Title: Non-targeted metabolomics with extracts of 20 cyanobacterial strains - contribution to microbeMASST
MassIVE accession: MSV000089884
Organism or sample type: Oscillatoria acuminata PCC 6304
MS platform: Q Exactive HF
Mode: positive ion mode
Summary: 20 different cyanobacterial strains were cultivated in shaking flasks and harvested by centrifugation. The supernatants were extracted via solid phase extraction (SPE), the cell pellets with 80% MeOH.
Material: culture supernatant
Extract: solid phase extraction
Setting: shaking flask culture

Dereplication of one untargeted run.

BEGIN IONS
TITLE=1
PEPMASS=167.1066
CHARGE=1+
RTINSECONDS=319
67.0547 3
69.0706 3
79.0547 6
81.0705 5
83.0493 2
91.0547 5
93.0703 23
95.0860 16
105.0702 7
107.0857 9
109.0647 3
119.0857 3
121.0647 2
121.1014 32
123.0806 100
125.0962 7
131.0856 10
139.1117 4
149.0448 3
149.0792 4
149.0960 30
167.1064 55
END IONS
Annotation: Ion formula C10H15O2+; adduct and structure open. (p = 0.99).
Peaks:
  m/z 79.0547 C6H7+ loss of C4H8O2
  m/z 81.0705 C6H9+ loss of C4H6O2
  m/z 91.0547 C7H7+ loss of C3H8O2
  m/z 93.0703 C7H9+ loss of C3H6O2
  m/z 95.0860 C7H11+ loss of C3H4O2
  m/z 105.0702 C8H9+ loss of C2H6O2
  m/z 107.0857 C8H11+ loss of C2H4O2
  m/z 121.1014 C9H13+ loss of CH2O2
  m/z 123.0806 C8H11O+ loss of C2H4O
  m/z 125.0962 C8H13O+ loss of C2H2O
  m/z 131.0856 C10H11+ loss of 2 H2O
  m/z 149.0960 C10H13O+ loss of H2O
  m/z 167.1064 C10H15O2+ (precursor)

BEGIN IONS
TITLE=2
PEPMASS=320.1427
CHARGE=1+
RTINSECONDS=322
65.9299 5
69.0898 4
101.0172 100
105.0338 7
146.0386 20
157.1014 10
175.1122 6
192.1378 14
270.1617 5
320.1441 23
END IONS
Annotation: Best formula C16H21N3O2S as [M+H]+; not identified further.
Peaks:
  m/z 101.0172 C3H5N2S+
  m/z 105.0338 C7H5O+
  m/z 146.0386 C4H8N3OS+
  m/z 157.1014 C12H13+
  m/z 175.1122 C12H15O+
  m/z 192.1378 C12H18NO+
  m/z 270.1617 C16H20N3O+ loss of H2OS
  m/z 320.1441 C16H22N3O2S+ (precursor)

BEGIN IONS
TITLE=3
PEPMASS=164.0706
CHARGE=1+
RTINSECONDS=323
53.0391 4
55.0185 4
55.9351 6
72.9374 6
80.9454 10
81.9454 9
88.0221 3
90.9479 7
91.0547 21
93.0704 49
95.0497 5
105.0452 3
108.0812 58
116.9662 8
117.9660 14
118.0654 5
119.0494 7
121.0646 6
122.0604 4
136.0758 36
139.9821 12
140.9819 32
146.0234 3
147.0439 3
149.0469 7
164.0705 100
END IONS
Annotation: Ion formula C9H10NO2+; adduct and structure open. (p = 1.00).
Peaks:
  m/z 53.0391 C4H5+
  m/z 55.0185 C3H3O+
  m/z 91.0547 C7H7+ loss of C2H3NO2
  m/z 93.0704 C7H9+ loss of C2HNO2
  m/z 95.0497 C6H7O+ loss of C3H3NO
  m/z 108.0812 C7H10N+ loss of C2O2
  m/z 118.0654 C8H8N+ loss of CH2O2
  m/z 119.0494 C8H7O+ loss of CH3NO
  m/z 121.0646 C8H9O+ loss of HNCO
  m/z 122.0604 C7H8NO+ loss of C2H2O
  m/z 136.0758 C8H10NO+ loss of CO
  m/z 147.0439 C9H7O2+ loss of NH3
  m/z 149.0469 C8H7NO2+•
  m/z 164.0705 C9H10NO2+ (precursor)

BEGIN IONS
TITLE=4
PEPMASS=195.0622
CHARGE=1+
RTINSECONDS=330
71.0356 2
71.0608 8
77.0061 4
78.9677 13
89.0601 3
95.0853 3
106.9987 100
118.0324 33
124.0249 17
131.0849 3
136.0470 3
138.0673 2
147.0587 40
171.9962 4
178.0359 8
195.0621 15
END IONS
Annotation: C6H15N2OS2+; most likely C6H14N2OS2 as [M+H]+. No structure assigned. (p = 0.99).
Peaks:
  m/z 71.0608 C3H7N2+
  m/z 78.9677 CH3S2+
  m/z 106.9987 C3H7S2+ loss of C3H8N2O
  m/z 118.0324 C4H8NOS+ loss of C2H7NS
  m/z 124.0249 C3H10NS2+ loss of C3H5NO
  m/z 147.0587 C5H11N2OS+ loss of CH4S
  m/z 178.0359 C6H12NOS2+ loss of NH3
  m/z 195.0621 C6H15N2OS2+ (precursor)

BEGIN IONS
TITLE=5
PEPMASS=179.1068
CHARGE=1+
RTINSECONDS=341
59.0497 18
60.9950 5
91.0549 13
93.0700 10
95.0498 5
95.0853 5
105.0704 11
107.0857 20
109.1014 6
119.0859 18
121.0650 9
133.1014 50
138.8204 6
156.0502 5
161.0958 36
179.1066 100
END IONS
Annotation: Ion formula C11H15O2+; adduct and structure open. (p = 1.00).
Peaks:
  m/z 59.0497 C3H7O+
  m/z 91.0549 C7H7+ loss of C4H8O2
  m/z 93.0700 C7H9+ loss of C4H6O2
  m/z 95.0498 C6H7O+ loss of C5H8O
  m/z 95.0853 C7H11+ loss of C4H4O2
  m/z 105.0704 C8H9+ loss of C3H6O2
  m/z 107.0857 C8H11+ loss of C3H4O2
  m/z 109.1014 C8H13+ loss of C3H2O2
  m/z 119.0859 C9H11+ loss of C2H4O2
  m/z 121.0650 C8H9O+ loss of C3H6O
  m/z 133.1014 C10H13+ loss of CH2O2
  m/z 161.0958 C11H13O+ loss of H2O
  m/z 179.1066 C11H15O2+ (precursor)

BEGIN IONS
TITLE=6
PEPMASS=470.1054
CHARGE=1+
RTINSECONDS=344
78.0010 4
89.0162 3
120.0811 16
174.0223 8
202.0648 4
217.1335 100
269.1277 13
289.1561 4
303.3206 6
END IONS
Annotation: No confident match or formula.

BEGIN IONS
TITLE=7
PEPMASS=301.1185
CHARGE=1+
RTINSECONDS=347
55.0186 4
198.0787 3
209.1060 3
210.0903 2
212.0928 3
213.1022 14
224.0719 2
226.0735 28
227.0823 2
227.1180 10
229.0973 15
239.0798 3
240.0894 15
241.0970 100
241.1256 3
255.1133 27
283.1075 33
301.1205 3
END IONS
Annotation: C16H17N2O4+; most likely C16H16N2O4 as [M+H]+. No structure assigned. (p = 0.92).
Peaks:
  m/z 55.0186 C3H3O+
  m/z 213.1022 C13H13N2O+ loss of C3H4O3
  m/z 226.0735 C13H10N2O2+•
  m/z 227.1180 C14H15N2O+ loss of C2H2O3
  m/z 229.0973 C13H13N2O2+ loss of C3H4O2
  m/z 240.0894 C14H12N2O2+•
  m/z 241.0970 C14H13N2O2+ loss of C2H4O2
  m/z 255.1133 C15H15N2O2+ loss of CH2O2
  m/z 301.1205 C16H17N2O4+ (precursor)
Ranked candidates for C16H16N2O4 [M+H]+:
  C=CC1=C(C)C(=CC2=NC(=O)C(CCC(=O)O)=C2C)NC1=O 0.14
  not listed 0.86

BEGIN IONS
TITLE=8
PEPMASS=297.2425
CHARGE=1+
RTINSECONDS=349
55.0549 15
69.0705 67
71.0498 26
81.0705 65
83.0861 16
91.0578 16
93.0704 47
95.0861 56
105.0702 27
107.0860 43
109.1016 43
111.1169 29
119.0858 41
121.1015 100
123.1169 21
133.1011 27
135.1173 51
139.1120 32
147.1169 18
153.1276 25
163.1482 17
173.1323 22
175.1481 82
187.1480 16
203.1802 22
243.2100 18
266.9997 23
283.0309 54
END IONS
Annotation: Ion formula C18H33O3+; adduct and structure open. (p = 1.00).
Peaks:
  m/z 55.0549 C4H7+
  m/z 69.0705 C5H9+
  m/z 71.0498 C4H7O+
  m/z 81.0705 C6H9+
  m/z 83.0861 C6H11+
  m/z 93.0704 C7H9+
  m/z 95.0861 C7H11+
  m/z 105.0702 C8H9+
  m/z 107.0860 C8H11+
  m/z 109.1016 C8H13+
  m/z 111.1169 C8H15+
  m/z 119.0858 C9H11+
  m/z 121.1015 C9H13+
  m/z 123.1169 C9H15+
  m/z 133.1011 C10H13+
  m/z 135.1173 C10H15+
  m/z 139.1120 C9H15O+
  m/z 147.1169 C11H15+
  m/z 153.1276 C10H17O+
  m/z 163.1482 C12H19+
  m/z 203.1802 C15H23+ loss of C3H10O3

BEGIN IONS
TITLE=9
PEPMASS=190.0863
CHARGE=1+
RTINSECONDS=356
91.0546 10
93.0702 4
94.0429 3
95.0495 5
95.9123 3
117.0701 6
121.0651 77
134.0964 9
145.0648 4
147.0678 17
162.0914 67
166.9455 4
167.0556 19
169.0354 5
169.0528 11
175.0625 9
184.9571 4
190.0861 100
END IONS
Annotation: Ion formula C11H12NO2+; adduct and structure open. (p = 1.00).
Peaks:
  m/z 91.0546 C7H7+ loss of C4H5NO2
  m/z 93.0702 C7H9+ loss of C4H3NO2
  m/z 95.0495 C6H7O+ loss of C5H5NO
  m/z 117.0701 C9H9+ loss of C2H3NO2
  m/z 121.0651 C8H9O+ loss of C3H3NO
  m/z 134.0964 C9H12N+ loss of C2O2
  m/z 145.0648 C10H9O+ loss of CH3NO
  m/z 147.0678 C9H9NO+•
  m/z 162.0914 C10H12NO+ loss of CO
  m/z 175.0625 C10H9NO2+•
  m/z 190.0861 C11H12NO2+ (precursor)

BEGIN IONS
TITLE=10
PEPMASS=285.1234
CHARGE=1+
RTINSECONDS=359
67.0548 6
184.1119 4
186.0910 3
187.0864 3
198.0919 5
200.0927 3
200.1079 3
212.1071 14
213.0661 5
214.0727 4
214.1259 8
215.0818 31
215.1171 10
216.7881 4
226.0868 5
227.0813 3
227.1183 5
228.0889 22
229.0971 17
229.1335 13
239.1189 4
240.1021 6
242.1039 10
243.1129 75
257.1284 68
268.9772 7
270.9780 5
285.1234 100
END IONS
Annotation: Ion formula C16H17N2O3+; adduct and structure open. (p = 0.99).
Peaks:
  m/z 67.0548 C5H7+
  m/z 184.1119 C13H14N+
  m/z 187.0864 C11H11N2O+ loss of C5H6O2
  m/z 198.0919 C13H12NO+ loss of C3H5NO2
  m/z 200.1079 C13H14NO+ loss of C3H3NO2
  m/z 212.1071 C14H14NO+ loss of C2H3NO2
  m/z 213.0661 C12H9N2O2+ loss of C4H8O
  m/z 215.0818 C12H11N2O2+ loss of C4H6O
  m/z 226.0868 C14H12NO2+ loss of C2H5NO
  m/z 227.1183 C14H15N2O+ loss of C2H2O2
  m/z 229.0971 C13H13N2O2+ loss of C3H4O
  m/z 229.1335 C14H17N2O+ loss of C2O2
  m/z 239.1189 C15H15N2O+ loss of CH2O2
  m/z 240.1021 C15H14NO2+ loss of CH3NO
  m/z 243.1129 C14H15N2O2+ loss of C2H2O
  m/z 257.1284 C15H17N2O2+ loss of CO
  m/z 285.1234 C16H17N2O3+ (precursor)

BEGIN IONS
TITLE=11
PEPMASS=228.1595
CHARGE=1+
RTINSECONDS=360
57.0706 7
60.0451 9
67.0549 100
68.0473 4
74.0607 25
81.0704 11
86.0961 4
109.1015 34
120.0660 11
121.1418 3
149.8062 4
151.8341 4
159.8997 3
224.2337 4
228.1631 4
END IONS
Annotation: Ion formula C12H22NO3+; adduct and structure open. (p = 0.99).
Peaks:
  m/z 57.0706 C4H9+
  m/z 60.0451 C2H6NO+
  m/z 67.0549 C5H7+
  m/z 74.0607 C3H8NO+
  m/z 81.0704 C6H9+
  m/z 86.0961 C5H12N+
  m/z 109.1015 C8H13+
  m/z 120.0660 C4H10NO3+
Ranked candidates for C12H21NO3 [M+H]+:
  CCCC=CC=CCNC(C(=O)O)C(C)O (in silico) 0.15
  not listed 0.85

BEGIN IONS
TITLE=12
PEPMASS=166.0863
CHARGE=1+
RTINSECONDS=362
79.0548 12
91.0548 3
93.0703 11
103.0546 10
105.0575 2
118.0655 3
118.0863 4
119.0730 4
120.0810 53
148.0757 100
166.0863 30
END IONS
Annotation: C9H12NO2+; most likely C9H11NO2 as [M+H]+. No structure assigned. (p = 0.89).
Peaks:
  m/z 79.0548 C6H7+ loss of C3H5NO2
  m/z 93.0703 C7H9+ loss of C2H3NO2
  m/z 103.0546 C8H7+ loss of CH5NO2
  m/z 120.0810 C8H10N+ loss of CH2O2
  m/z 148.0757 C9H10NO+ loss of H2O
  m/z 166.0863 C9H12NO2+ (precursor)

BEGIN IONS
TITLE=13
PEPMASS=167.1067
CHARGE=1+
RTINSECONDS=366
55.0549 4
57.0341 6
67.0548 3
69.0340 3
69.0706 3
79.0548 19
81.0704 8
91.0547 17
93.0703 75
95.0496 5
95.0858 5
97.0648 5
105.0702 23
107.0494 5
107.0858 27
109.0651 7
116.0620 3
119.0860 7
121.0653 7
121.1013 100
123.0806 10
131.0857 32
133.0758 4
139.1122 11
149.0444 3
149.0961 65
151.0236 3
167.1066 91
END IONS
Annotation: Ion formula C10H15O2+; adduct and structure open. (p = 0.99).
Peaks:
  m/z 57.0341 C3H5O+
  m/z 79.0548 C6H7+ loss of C4H8O2
  m/z 81.0704 C6H9+ loss of C4H6O2
  m/z 91.0547 C7H7+ loss of C3H8O2
  m/z 93.0703 C7H9+ loss of C3H6O2
  m/z 95.0496 C6H7O+ loss of C4H8O
  m/z 95.0858 C7H11+ loss of C3H4O2
  m/z 97.0648 C6H9O+ loss of C4H6O
  m/z 105.0702 C8H9+ loss of C2H6O2
  m/z 107.0494 C7H7O+ loss of C3H8O
  m/z 107.0858 C8H11+ loss of C2H4O2
  m/z 109.0651 C7H9O+ loss of C3H6O
  m/z 119.0860 C9H11+ loss of CH4O2
  m/z 121.0653 C8H9O+ loss of C2H6O
  m/z 121.1013 C9H13+ loss of CH2O2
  m/z 123.0806 C8H11O+ loss of C2H4O
  m/z 131.0857 C10H11+ loss of 2 H2O
  m/z 139.1122 C9H15O+ loss of CO
  m/z 149.0961 C10H13O+ loss of H2O
  m/z 167.1066 C10H15O2+ (precursor)

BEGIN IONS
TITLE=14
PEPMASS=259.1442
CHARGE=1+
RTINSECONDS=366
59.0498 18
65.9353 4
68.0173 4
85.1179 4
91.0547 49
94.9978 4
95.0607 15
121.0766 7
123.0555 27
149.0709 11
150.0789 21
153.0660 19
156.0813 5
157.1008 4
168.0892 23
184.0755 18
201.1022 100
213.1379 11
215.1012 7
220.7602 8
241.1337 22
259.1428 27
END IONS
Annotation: C15H19N2O2+; most likely C15H18N2O2 as [M+H]+. No structure assigned. (p = 0.86).
Peaks:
  m/z 59.0498 C3H7O+
  m/z 91.0547 C7H7+
  m/z 95.0607 C5H7N2+
  m/z 121.0766 C7H9N2+
  m/z 123.0555 C6H7N2O+
  m/z 149.0709 C8H9N2O+
  m/z 150.0789 C8H10N2O+•
  m/z 153.0660 C7H9N2O2+
  m/z 156.0813 C11H10N+
  m/z 157.1008 C12H13+
  m/z 168.0892 C8H12N2O2+•
  m/z 184.0755 C12H10NO+ loss of C3H9NO
  m/z 201.1022 C12H13N2O+ loss of C3H6O
  m/z 241.1337 C15H17N2O+ loss of H2O
  m/z 259.1428 C15H19N2O2+ (precursor)

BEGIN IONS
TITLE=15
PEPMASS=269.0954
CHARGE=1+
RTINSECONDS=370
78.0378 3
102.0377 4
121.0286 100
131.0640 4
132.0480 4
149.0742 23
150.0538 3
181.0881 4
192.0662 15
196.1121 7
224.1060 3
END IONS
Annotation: C12H17N2O3S+; most likely C12H16N2O3S as [M+H]+. No structure assigned. (p = 0.99).
Peaks:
  m/z 102.0377 C4H8NS+
  m/z 121.0286 C7H5O2+
  m/z 131.0640 C5H11N2S+
  m/z 132.0480 C5H10NOS+
  m/z 149.0742 C5H13N2OS+
  m/z 192.0662 C10H10NO3+ loss of C2H7NS
Ranked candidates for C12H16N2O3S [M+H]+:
  O=C(CCNC(=O)c1ccc(O)cc1)NCCS (in silico) 0.21
  not listed 0.79

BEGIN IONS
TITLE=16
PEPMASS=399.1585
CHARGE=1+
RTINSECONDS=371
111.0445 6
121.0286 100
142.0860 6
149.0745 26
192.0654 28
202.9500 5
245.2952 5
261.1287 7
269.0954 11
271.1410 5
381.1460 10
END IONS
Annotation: C18H27N2O6S+; most likely C18H26N2O6S as [M+H]+. No structure assigned. Class: Carboxylic acids and derivatives. (p = 0.99).
Peaks:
  m/z 111.0445 C6H7O2+
  m/z 121.0286 C7H5O2+
  m/z 142.0860 C7H12NO2+
  m/z 149.0745 C5H13N2OS+
  m/z 192.0654 C10H10NO3+
  m/z 269.0954 C12H17N2O3S+
Ranked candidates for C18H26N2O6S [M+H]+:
  CC(C)(CO)C(O)C(=O)NCCC(=O)NCCSC(=O)c1ccc(O)cc1 (in silico) 0.10
  CC(C)(CO)C(O)C(=O)NCCC(=O)NCCSC(=O)c1ccccc1O (in silico) 0.06
  not listed 0.84

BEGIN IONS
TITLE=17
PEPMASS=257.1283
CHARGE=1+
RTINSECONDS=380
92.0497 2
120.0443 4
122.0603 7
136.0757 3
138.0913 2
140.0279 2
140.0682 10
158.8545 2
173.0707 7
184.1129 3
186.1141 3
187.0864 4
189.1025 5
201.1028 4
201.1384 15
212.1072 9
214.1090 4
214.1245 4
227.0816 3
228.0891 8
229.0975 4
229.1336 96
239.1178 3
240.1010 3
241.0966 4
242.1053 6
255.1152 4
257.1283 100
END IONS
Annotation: Ion formula C15H17N2O2+; adduct and structure open. (p = 1.00).
Peaks:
  m/z 122.0603 C7H8NO+
  m/z 173.0707 C10H9N2O+ loss of C5H8O
  m/z 187.0864 C11H11N2O+ loss of C4H6O
  m/z 189.1025 C11H13N2O+ loss of C4H4O
  m/z 201.1028 C12H13N2O+ loss of C3H4O
  m/z 201.1384 C13H17N2+ loss of C2O2
  m/z 212.1072 C14H14NO+ loss of CH3NO
  m/z 229.0975 C13H13N2O2+ loss of C2H4
  m/z 229.1336 C14H17N2O+ loss of CO
  m/z 257.1283 C15H17N2O2+ (precursor)

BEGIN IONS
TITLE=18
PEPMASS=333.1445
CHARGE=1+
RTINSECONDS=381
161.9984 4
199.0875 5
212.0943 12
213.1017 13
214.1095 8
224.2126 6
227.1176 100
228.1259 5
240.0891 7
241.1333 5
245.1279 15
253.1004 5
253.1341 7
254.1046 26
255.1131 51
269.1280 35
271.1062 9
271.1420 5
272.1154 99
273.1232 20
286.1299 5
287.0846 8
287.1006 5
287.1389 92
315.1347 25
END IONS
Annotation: C17H21N2O5+; most likely C17H20N2O5 as [M+H]+. No structure assigned. (p = 0.96).
Peaks:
  m/z 199.0875 C12H11N2O+
  m/z 212.0943 C13H12N2O+•
  m/z 227.1176 C14H15N2O+
  m/z 241.1333 C15H17N2O+ loss of C2H4O4
  m/z 253.1341 C16H17N2O+ loss of CH4O4
  m/z 255.1131 C15H15N2O2+ loss of C2H6O3
  m/z 272.1154 C15H16N2O3+•
  m/z 273.1232 C15H17N2O3+ loss of C2H4O2
  m/z 287.1389 C16H19N2O3+ loss of CH2O2
  m/z 315.1347 C17H19N2O4+ loss of H2O

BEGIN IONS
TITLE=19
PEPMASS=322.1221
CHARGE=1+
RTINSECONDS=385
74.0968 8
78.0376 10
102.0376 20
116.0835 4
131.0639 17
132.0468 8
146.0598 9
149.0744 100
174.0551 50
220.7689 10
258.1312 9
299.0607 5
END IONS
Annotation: Formula C15H19N3O3S ([M+H]+), rings plus double bonds: 8. No structure assigned.
Peaks:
  m/z 74.0968 C4H12N+
  m/z 78.0376 C2H8NS+
  m/z 102.0376 C4H8NS+
  m/z 131.0639 C5H11N2S+
  m/z 146.0598 C9H8NO+
  m/z 149.0744 C5H13N2OS+
  m/z 174.0551 C10H8NO2+

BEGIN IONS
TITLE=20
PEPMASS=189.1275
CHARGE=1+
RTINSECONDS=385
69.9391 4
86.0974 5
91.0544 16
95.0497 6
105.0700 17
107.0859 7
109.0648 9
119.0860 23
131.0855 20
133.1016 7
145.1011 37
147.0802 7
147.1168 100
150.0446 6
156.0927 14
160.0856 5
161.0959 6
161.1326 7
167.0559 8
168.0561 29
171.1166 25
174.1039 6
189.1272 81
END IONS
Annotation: Ion formula C13H17O+; adduct and structure open. (p = 1.00).
Peaks:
  m/z 91.0544 C7H7+ loss of C6H10O
  m/z 95.0497 C6H7O+ loss of C7H10
  m/z 105.0700 C8H9+ loss of C5H8O
  m/z 107.0859 C8H11+ loss of C5H6O
  m/z 109.0648 C7H9O+ loss of C6H8
  m/z 119.0860 C9H11+ loss of C4H6O
  m/z 131.0855 C10H11+ loss of C3H6O
  m/z 133.1016 C10H13+ loss of C3H4O
  m/z 145.1011 C11H13+ loss of C2H4O
  m/z 147.0802 C10H11O+ loss of C3H6
  m/z 147.1168 C11H15+ loss of C2H2O
  m/z 161.0959 C11H13O+ loss of C2H4
  m/z 161.1326 C12H17+ loss of CO
  m/z 171.1166 C13H15+ loss of H2O
  m/z 189.1272 C13H17O+ (precursor)
